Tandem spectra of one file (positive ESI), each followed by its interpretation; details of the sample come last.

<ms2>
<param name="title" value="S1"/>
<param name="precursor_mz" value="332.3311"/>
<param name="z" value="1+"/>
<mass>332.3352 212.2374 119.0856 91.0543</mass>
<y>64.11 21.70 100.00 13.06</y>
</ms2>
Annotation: Unassigned. RT = 9.9 min

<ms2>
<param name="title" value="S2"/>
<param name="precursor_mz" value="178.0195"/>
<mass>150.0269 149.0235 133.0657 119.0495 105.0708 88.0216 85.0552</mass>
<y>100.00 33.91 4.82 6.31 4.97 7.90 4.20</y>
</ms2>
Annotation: No confident match or formula. RT = 10.0 min

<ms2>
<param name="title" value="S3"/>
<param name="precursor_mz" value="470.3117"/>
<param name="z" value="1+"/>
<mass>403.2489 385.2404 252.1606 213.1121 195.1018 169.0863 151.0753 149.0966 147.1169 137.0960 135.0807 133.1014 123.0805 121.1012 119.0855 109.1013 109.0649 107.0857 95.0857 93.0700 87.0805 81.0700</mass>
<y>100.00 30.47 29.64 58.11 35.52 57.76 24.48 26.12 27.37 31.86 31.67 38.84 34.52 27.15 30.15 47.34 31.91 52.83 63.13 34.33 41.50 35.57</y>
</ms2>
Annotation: The ion is C25H44NO7+. Confidence 0.97. RT = 10.0 min

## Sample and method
Source given for the study: Ocean Environmental Samples
Mass spectrometer: Q Exactive
This injection: method: Q Exactive LC-MS
Project: 220420 PlumesBlooms EnvMetabOrbi
MassIVE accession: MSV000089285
